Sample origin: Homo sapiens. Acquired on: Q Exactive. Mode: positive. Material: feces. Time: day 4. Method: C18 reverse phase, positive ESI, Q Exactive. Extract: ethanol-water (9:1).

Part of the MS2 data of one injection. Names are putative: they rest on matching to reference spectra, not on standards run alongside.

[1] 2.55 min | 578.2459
126.0221/999 <C2H8NO3S+>
337.2527/337 <C24H33O+>
319.2422/215 <C24H31+>
159.1172/195 <C12H15+>
209.1329/169 <C16H17+>
462.2680/164
227.1434/150 <C16H19O+>
89.0599/142 <C4H9O2+>
199.1484/101 <C15H19+>
208.0641/98 <C7H14NO4S+>
Which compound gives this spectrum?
The ion is C26H44NO9S2+.

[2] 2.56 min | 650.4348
89.0599/999 <C4H9O2+>
133.0861/621
87.0443/173 <C4H7O2+>
177.1125/162 <C8H17O4+>
131.0704/41 <C6H11O3+>
69.0703/36
90.0632/34
147.1130/34
134.0897/32
107.0705/31
Which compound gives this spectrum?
C29H64NO14+; most likely C29H60O14 as [M+NH4]+. No structure assigned. Class: Organooxygen compounds.

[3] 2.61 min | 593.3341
344.1724/999 <C19H24N2O4+•>
343.1659/465 <C19H23N2O4+>
89.0599/246
593.3320/241 <precursor>
345.1751/170
126.0221/151
133.0861/134
353.2477/74 <C24H33O2+>
87.0442/73 <C4H7O2+>
468.2489/72 <C26H34N3O5+>
What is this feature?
C33H45N4O6+; most likely C33H44N4O6 as [M+H]+. No structure assigned. Class: Tetrapyrroles and derivatives.
Ranked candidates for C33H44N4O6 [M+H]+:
- Urobilinogen, CCC1=C(C)C(Cc2[nH]c(Cc3[nH]c(CC4NC(=O)C(C)=C4CC)c(C)c3CCC(=O)O)c(CCC(=O)O)c2C)NC1=O (53%)
- CCC=C(C)C(CC1=NC(=Cc2[nH]c(CC3NC(=O)C(C)=C3CC)c(C)c2CCC(=O)O)C(CCC(=O)O)=C1C)NC=O (8%)
- CCC1=C(C)C(Cc2[nH]c(Cc3[nH]c(CC4NC(=O)C(CC)=C4C)c(C)c3CCC(=O)O)c(CCC(=O)O)c2C)NC1=O (4%)
- none of these (35%)

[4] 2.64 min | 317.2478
281.2262/999 <C21H29+ loss of 2 H2O>
299.2366/795 <C21H31O+ loss of H2O>
85.0650/542 <C5H9O+>
81.0701/470 <C6H9+>
149.0599/341
282.2295/269
159.1171/269 <C12H15+>
161.1327/230 <C12H17+>
300.2399/198
317.2470/174 <precursor>
Annotation?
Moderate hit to pregnenolone, CC(=O)C1CCC2C3CC=C4CC(O)CCC4(C)C3CCC12C; C21H32O2 as [M+H]+. The formula is firmer than the structure.

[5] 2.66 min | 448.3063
337.2526/999 <C24H33O+>
412.2852/930 <C26H38NO3+ loss of 2 H2O>
76.0396/879 <C2H6NO2+>
319.2421/545 <C24H31+>
158.0814/465 <C7H12NO3+>
209.1332/364 <C16H17+>
107.0856/358 <C8H11+>
159.1170/303 <C12H15+>
413.2887/303
95.0857/293 <C7H11+>
Best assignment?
The ion is C26H42NO5+.

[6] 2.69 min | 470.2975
215.1282/999 <C11H19O4+>
89.0599/170 <C4H9O2+>
216.1314/112
133.0862/103
259.1542/88
109.1014/86 <C8H13+>
95.0857/75 <C7H11+>
435.2601/72 <C21H39O9+ loss of H2O + NH3>
125.0962/71 <C8H13O+>
107.0856/64 <C8H11+>
Identity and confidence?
C21H44NO10+; most likely C21H40O10 as [M+NH4]+. No structure assigned.
Ranked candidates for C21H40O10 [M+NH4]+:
- O=C(O)CCCCCCCC(=O)OCCOCCOCCOCCOCCOCCO (in silico) (19%)
- none of these (81%)

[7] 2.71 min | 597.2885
464.2835/999 <C22H42NO9+>
126.0221/411 <C2H8NO3S+>
465.2866/304
208.0641/151 <C7H14NO4S+>
339.2688/141 <C24H35O+>
201.1639/137 <C15H21+>
215.1799/96 <C16H23+>
175.1484/81 <C13H19+>
161.1326/75 <C12H17+>
321.2578/72
What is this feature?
[M+NH4]+ of C26H45NO9S2: Taurochenodeoxycholic acid 3-sulfate, CC(CCC(=O)NCCS(=O)(=O)O)C1CCC2C3C(O)CC4CC(OS(=O)(=O)O)CCC4(C)C3CCC12C, or an isomer much like it.
Ranked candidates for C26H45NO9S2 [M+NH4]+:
- Taurochenodeoxycholic acid 3-sulfate, CC(CCC(=O)NCCS(=O)(=O)O)C1CCC2C3C(O)CC4CC(OS(=O)(=O)O)CCC4(C)C3CCC12C (38%)
- Taurochenodeoxycholic acid 7-sulfate, CC(CCC(=O)NCCS(=O)(=O)O)C1CCC2C3C(OS(=O)(=O)O)CC4CC(O)CCC4(C)C3CCC12C (12%)
- taurodeoxycholic acid 3-sulfate, CC(CCC(=O)NCCS(=O)(=O)O)C1CCC2C3CCC4CC(OS(=O)(=O)O)CCC4(C)C3CC(O)C12C (9%)
- none of these (41%)

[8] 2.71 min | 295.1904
209.1175/999
95.0857/496 <C7H11+>
121.1013/410 <C9H13+>
125.0599/396 <C7H9O2+>
107.0857/387 <C8H11+>
93.0701/383 <C7H9+>
81.0701/368 <C6H9+>
125.0962/339 <C8H13O+>
99.0443/305 <C5H7O2+>
277.1799/291 <C17H25O3+ loss of H2O>
Annotation?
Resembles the [M+H-H2O]+ spectrum of FA 18:3;O2 (m/z 293.2111); the precursor differs by +O -CH2. Ion formula C17H27O4+. Treat the relationship as a lead only.

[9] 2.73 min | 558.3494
215.1283/999 <C11H19O4+>
89.0599/235 <C4H9O2+>
133.0861/128
259.1540/120 <C13H23O5+>
216.1316/114
303.1796/83 <C15H27O6+>
125.0962/74 <C8H13O+>
97.1013/50 <C7H13+>
109.1014/40 <C8H13+>
347.2064/40
What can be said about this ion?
C25H52NO12+; most likely C25H48O12 as [M+NH4]+. No structure assigned.
Ranked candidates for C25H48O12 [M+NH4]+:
- O=C(O)CCCCCCCC(=O)OCCOCCOCCOCCOCCOCCOCCOCCO (in silico) (9%)
- O=C(CCCCCCCC(=O)OCCOCCOCCOCCO)OCCOCCOCCOCCO (in silico) (4%)
- none of these (87%)

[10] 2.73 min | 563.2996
412.2851/999 <C23H40O6+•>
89.0599/949 <C4H9O2+>
126.0221/602 <C2H8NO3S+>
133.0860/597
337.2527/380
430.2961/322
413.2884/264
319.2416/219
563.2952/191 <precursor>
209.1333/183
Best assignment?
The ion is C26H47N2O9S+. Another ion of the same compound would help confirm this.

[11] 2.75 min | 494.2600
209.1328/999 <C16H17+>
126.0221/466 <C2H8NO3S+>
333.2211/270 <C24H29O+>
351.2325/210 <C24H31O2+>
476.2469/173 <C26H38NO5S+ loss of H2O>
210.1362/157
173.0963/92 <C12H13O+>
227.1440/85 <C16H19O+>
155.0857/82 <C12H11+>
315.2106/78 <C24H27+>
Annotation?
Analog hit: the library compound | CC(CCC(=O)NCCS(=O)(=O)O)C1CCC2C3C=CC4CC(=O)CCC4(C)C3CC(O)C12C | [M+H]+ | delta -2.0157 | -H2. Ion C26H40NO6S+, neutral C26H39NO6S. Probably two fewer hydrogens (one more ring or double bond); the site is not known. The formula is firmer than the structure.

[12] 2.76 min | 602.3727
215.1282/999 <C11H19O4+>
89.0599/279 <C4H9O2+>
148.0040/231
133.0860/162
259.1539/138 <C13H23O5+>
216.1316/108
303.1800/95 <C15H27O6+>
486.2656/89
125.0963/79 <C8H13O+>
97.1013/52 <C7H13+>
Identity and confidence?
The ion is C27H56NO13+.

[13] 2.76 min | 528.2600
76.0396/999 <C2H6NO2+>
337.2527/938 <C24H33O+>
412.2852/711 <C23H40O6+•>
309.2568/628 <C23H33+>
319.2421/592 <C24H31+>
159.1171/592 <C12H15+>
145.1014/524 <C11H13+>
81.0702/516 <C6H9+>
355.2639/481 <C24H35O2+>
107.0856/451 <C8H11+>
Identity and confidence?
The ion is C26H42NO8S+.

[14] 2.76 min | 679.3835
464.2834/999 <C22H42NO9+>
126.0222/409 <C2H8NO3S+>
465.2863/314
89.0600/157 <C4H9O2+>
208.0636/152 <C7H14NO4S+>
339.2700/123
482.2962/122
201.1644/109 <C15H21+>
215.1793/100 <C16H23+>
133.0862/86
Which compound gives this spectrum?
C32H59N2O11S+; most likely C32H55NO11S as [M+NH4]+. No structure assigned.
Ranked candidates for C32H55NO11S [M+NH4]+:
- CC(CCC(=O)NCCS(=O)(=O)O)C1CCC2C3C(O)CC4CC(OC5OC(CO)C(O)C(O)C5O)CCC4(C)C3CCC12C (in silico) (12%)
- CC(CCC(=O)NCCS(=O)(=O)O)C1CCC2C3C(OC4OC(CO)C(O)C(O)C4O)CC4CC(O)CCC4(C)C3CCC12C (in silico) (5%)
- none of these (83%)

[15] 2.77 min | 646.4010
215.1282/999 <C11H19O4+>
89.0599/329 <C4H9O2+>
133.0861/168
259.1539/138 <C13H23O5+>
216.1315/105
303.1798/104 <C15H27O6+>
125.0962/76 <C8H13O+>
97.1014/66 <C7H13+>
87.0442/44 <C4H7O2+>
347.2078/40 <C17H31O7+>
What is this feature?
C29H60NO14+; most likely C29H56O14 as [M+NH4]+. No structure assigned.
Ranked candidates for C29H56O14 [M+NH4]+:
- O=C(O)CCCCCCCC(=O)OCCOCCOCCOCCOCCOCCOCCOCCOCCOCCO (in silico) (16%)
- none of these (84%)

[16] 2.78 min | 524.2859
331.2269/999 <C21H31O3+>
313.2159/637 <C21H29O2+>
295.2053/277 <C21H27O+>
332.2301/198
271.2056/173 <C19H27O+>
314.2190/124
141.0184/122 <C6H5O4+>
229.1592/121 <C16H21O+>
85.0650/115 <C5H9O+>
95.0856/97 <C7H11+>
What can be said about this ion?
C27H42NO9+; most likely C27H38O9 as [M+NH4]+. No structure assigned.
Ranked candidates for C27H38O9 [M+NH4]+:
- 11-Hydroxyprogesterone 11-glucuronide, CC(=O)C1CCC2C3CCC4=CC(=O)CCC4(C)C3C(OC3OC(C(=O)O)C(O)C(O)C3O)CC12C (24%)
- none of these (76%)

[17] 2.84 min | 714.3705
204.0869/999 <C8H14NO5+>
126.0551/708 <C6H8NO2+>
186.0763/692 <C8H12NO4+>
144.0657/511 <C6H10NO3+>
138.0551/449 <C7H8NO2+>
84.0446/169 <C4H6NO+>
60.0449/154 <C2H6NO+>
168.0658/149 <C8H10NO3+>
98.0602/87 <C5H8NO+>
205.0903/79
Identity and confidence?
The ion is C35H56NO14+.

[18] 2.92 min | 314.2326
149.0599/999 <C9H9O2+>
85.0286/602 <C4H5O2+>
314.2322/237 <precursor>
105.0336/139 <C7H5O+>
60.0813/65 <C3H10N+>
255.1591/59 <C14H23O4+ loss of C3H9N>
81.0701/35
95.0857/32
69.0703/30
107.0857/25
Annotation?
Fragments are those of a acylcarnitine. Mass fits CAR 10:1, C17H31NO4, as [M+H]+.

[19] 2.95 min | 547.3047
414.3008/999
415.3040/312
76.0396/238
339.2688/147
158.0815/127
201.1639/127 <C15H21+>
321.2577/97
432.3114/92
175.1483/83 <C13H19+>
215.1798/70 <C16H23+>
What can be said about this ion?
The ion is C29H48NaO6S+. Another ion of the same compound would help confirm this.

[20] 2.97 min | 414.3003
414.3007/999 <precursor>
76.0396/841 <C2H6NO2+>
339.2687/522 <C24H35O+ loss of C2H5NO2>
321.2577/448 <C24H33+ loss of C2H7NO3>
107.0857/354 <C8H11+>
215.1798/317 <C16H23+>
158.0815/287 <C7H12NO3+>
201.1639/280 <C15H21+>
135.1169/276 <C10H15+>
81.0702/263 <C6H9+>
Annotation?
The ion is C26H40NO3+. May be an in-source fragment.
